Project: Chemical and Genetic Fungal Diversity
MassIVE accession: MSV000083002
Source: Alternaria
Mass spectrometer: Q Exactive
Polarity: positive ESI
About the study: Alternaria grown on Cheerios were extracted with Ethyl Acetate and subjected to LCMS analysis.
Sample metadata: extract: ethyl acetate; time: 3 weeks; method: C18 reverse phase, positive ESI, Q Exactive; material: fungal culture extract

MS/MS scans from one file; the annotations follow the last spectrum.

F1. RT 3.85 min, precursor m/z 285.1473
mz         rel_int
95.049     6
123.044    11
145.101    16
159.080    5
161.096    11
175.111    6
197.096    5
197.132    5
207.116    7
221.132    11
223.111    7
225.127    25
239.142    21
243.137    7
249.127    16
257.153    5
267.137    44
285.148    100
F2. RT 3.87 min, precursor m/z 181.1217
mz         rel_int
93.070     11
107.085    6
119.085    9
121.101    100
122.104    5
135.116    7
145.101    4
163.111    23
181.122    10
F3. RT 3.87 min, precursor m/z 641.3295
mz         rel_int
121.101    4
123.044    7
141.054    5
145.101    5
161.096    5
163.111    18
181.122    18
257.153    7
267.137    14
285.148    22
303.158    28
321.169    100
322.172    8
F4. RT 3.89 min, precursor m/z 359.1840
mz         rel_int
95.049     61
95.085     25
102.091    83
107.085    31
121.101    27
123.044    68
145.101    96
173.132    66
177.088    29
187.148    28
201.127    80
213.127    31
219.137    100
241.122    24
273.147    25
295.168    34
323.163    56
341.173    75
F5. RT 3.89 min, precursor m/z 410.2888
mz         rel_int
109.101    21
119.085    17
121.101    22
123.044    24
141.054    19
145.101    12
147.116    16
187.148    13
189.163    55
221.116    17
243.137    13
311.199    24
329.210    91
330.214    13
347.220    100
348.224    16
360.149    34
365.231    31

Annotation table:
F1 (285.1473): The ion is C18H21O3+. Possibly an in-source product of F3.
Peak assignments: 95.049 = C6H7O+ loss of C12H14O2; 123.044 = C7H7O2+ loss of C11H14O; 145.101 = C11H13+ loss of C7H8O3; 159.080 = C11H11O+ loss of C7H10O2; 161.096 = C11H13O+ loss of C7H8O2; 175.111 = C12H15O+ loss of C6H6O2; 197.096 = C14H13O+ loss of C4H8O2; 197.132 = C15H17+ loss of C3H4O3; 207.116 = C16H15+ loss of C2H6O3; 221.132 = C17H17+ loss of CH2O2 + H2O; 223.111 = C16H15O+ loss of C2H6O2; 225.127 = C16H17O+ loss of C2H4O2; 239.142 = C17H19O+ loss of CH2O2; 243.137 = C16H19O2+ loss of C2H2O; 249.127 = C18H17O+ loss of 2 H2O; 257.153 = C17H21O2+ loss of CO; 267.137 = C18H19O2+ loss of H2O; 285.148 = precursor
F2 (181.1217): The ion is C11H17O2+. May be an in-source fragment of F3.
Peak assignments: 93.070 = C7H9+ loss of C4H8O2; 107.085 = C8H11+ loss of C3H6O2; 119.085 = C9H11+ loss of C2H6O2; 135.116 = C10H15+ loss of CH2O2; 145.101 = C11H13+ loss of 2 H2O; 163.111 = C11H15O+ loss of H2O; 181.122 = precursor
F3 (641.3295): The ion is C36H49O10+.
Peak assignments: 123.044 = C7H7O2+; 141.054 = C7H9O3+; 145.101 = C11H13+; 161.096 = C11H13O+; 163.111 = C11H15O+; 181.122 = C11H17O2+; 257.153 = C17H21O2+; 267.137 = C18H19O2+; 285.148 = C18H21O3+; 303.158 = C18H23O4+; 321.169 = C18H25O5+
F4 (359.1840): The ion is C21H27O5+.
Peak assignments: 95.049 = C6H7O+; 95.085 = C7H11+; 107.085 = C8H11+; 123.044 = C7H7O2+; 145.101 = C11H13+; 173.132 = C13H17+ loss of C8H10O5; 187.148 = C14H19+ loss of C7H8O5; 201.127 = C14H17O+ loss of C7H10O4; 213.127 = C15H17O+ loss of C6H10O4; 219.137 = C14H19O2+ loss of C7H8O3; 241.122 = C16H17O2+ loss of C5H10O3; 273.147 = C17H21O3+ loss of C4H6O2; 295.168 = C20H23O2+ loss of CH2O2 + H2O; 323.163 = C21H23O3+ loss of 2 H2O; 341.173 = C21H25O4+ loss of H2O
F5 (410.2888): Ion C23H40NO5+, likely [M+NH4]+ of C23H36O5; structure open.
Peak assignments: 109.101 = C8H13+; 119.085 = C9H11+; 123.044 = C7H7O2+; 141.054 = C7H9O3+; 145.101 = C11H13+; 147.116 = C11H15+; 187.148 = C14H19+; 189.163 = C14H21+; 221.116 = C13H17O3+ loss of C10H23NO2; 311.199 = C21H27O2+ loss of C2H13NO3; 329.210 = C21H29O3+ loss of C2H11NO2; 347.220 = C21H31O4+ loss of C2H9NO; 365.231 = C21H33O5+ loss of C2H7N
